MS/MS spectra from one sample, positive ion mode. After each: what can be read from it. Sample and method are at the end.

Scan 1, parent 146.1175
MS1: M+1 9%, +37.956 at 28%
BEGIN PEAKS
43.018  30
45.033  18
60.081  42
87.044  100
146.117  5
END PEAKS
Composition C7H16NO2+; not identified further. Estimated probability 1.00. Retention 1.3 min. Energy setting: 35.
Peak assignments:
  146.117 precursor
  87.044 C4H7O2+
  60.081 C3H10N+
  45.033 C2H5O+
  43.018 C2H3O+

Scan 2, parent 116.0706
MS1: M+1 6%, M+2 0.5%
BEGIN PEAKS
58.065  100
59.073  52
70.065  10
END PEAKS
Composition C5H10NO2+; not identified further. Likely class: Carboxylic acids and derivatives. Estimated probability 1.00. Retention 1.3 min. Energy setting: 45.
Peak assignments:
  70.065 C4H8N+
  58.065 C3H8N+

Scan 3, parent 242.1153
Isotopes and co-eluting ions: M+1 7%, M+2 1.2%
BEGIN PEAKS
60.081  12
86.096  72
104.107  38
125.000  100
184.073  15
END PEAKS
Composition C8H21NO5P+; not identified further. Estimated probability 0.95. Retention 1.3 min. Energy setting: 35.
Structure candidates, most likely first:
  C[N+](C)(C)CCOP(=O)(O)OCCCO as [M+H]+, p=0.17
  CC(O)COP(=O)([O-])OCC[N+](C)(C)C as [M+H]+ (in silico), p=0.10
  CC(CO)OP(=O)([O-])OCC[N+](C)(C)C as [M+H]+ (in silico), p=0.05
  other, p=0.68
Peak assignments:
  184.073 C5H15NO4P+
  125.000 C2H6O4P+
  104.107 C5H14NO+
  86.096 C5H12N+
  60.081 C3H10N+

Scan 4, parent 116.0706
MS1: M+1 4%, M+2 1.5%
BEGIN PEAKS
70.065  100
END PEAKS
Composition C5H10NO2+; not identified further. Estimated probability 1.00. Retention 1.4 min. Energy setting: 35.
Peak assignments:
  70.065 C4H8N+

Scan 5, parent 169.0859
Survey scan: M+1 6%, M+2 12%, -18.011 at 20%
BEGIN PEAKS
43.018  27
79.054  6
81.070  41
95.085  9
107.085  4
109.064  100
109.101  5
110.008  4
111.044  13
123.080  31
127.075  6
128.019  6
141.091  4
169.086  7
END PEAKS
Ion C9H13O3+, likely [M+H]+ of C9H12O3; structure open. Estimated probability 0.83. Retention 1.4 min. Energy setting: 20.
Structure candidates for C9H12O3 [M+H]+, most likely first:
  3-methyl-2-(3-oxobutyl)-2H-furan-5-one, CC(=O)CCC1OC(=O)C=C1C, p=0.27
  3,5-dimethyl-5-(2-oxopropyl)furan-2-one, CC(=O)CC1(C)C=C(C)C(=O)O1, p=0.14
  CC(=O)CCC1=C(C)COC1=O (in silico), p=0.05
  other, p=0.54
Peak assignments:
  169.086 precursor
  141.091 C8H13O2+
  127.075 C7H11O2+
  123.080 C8H11O+
  111.044 C6H7O2+
  109.064 C7H9O+
  107.085 C8H11+
  95.085 C7H11+
  81.070 C6H9+
  79.054 C6H7+
  43.018 C2H3O+

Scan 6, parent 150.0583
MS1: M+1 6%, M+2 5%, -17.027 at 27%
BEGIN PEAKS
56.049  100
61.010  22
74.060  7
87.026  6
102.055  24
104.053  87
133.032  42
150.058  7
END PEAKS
C5H11NO2S, seen as [M+H]+. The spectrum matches Methionine, CSCCC(N)C(=O)O (MSI level 2). (Organic acids and derivatives / Carboxylic acids and derivatives). Retention 1.7 min. Energy setting: 20.
Peak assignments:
  150.058 precursor
  133.032 C5H9O2S+
  104.053 C4H10NS+
  102.055 C4H8NO2+
  87.026 C4H7S+
  74.060 C3H8NO+
  61.010 C2H5S+
  56.049 C3H6N+

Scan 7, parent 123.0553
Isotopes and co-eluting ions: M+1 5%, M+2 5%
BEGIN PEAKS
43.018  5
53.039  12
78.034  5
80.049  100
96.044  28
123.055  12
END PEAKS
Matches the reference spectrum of Nicotinamide. Formula C6H6N2O, ion [M+H]+, structure NC(=O)c1cccnc1. Class: Organoheterocyclic compounds / Pyridines and derivatives. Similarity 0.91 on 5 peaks. Retention 1.7 min. Energy setting: 45.
Peak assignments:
  123.055 precursor
  96.044 C5H6NO+
  80.049 C5H6N+
  78.034 C5H4N+
  53.039 C4H5+

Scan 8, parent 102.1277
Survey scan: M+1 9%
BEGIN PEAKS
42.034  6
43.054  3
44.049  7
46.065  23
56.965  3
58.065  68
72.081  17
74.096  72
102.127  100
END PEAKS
Composition C6H16N+; not identified further. Likely class: Organonitrogen compounds. Estimated probability 1.00. Retention 1.7 min. Energy setting: 35.
Peak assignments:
  102.127 precursor
  74.096 C4H12N+
  72.081 C4H10N+
  58.065 C3H8N+
  46.065 C2H8N+
  44.049 C2H6N+
  43.054 C3H7+

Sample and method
Organism: Homo sapiens
MS platform: Thermo Orbitrap Fusion Lumos Tribrid
Sample metadata: treatment: rapamycin (mTOR inhibitor); method: reversed-phase positive mode; material: CAR-T cells; health: leukemia, short-term responder to CD19 CAR T therapy; outcome: Short term responders
Data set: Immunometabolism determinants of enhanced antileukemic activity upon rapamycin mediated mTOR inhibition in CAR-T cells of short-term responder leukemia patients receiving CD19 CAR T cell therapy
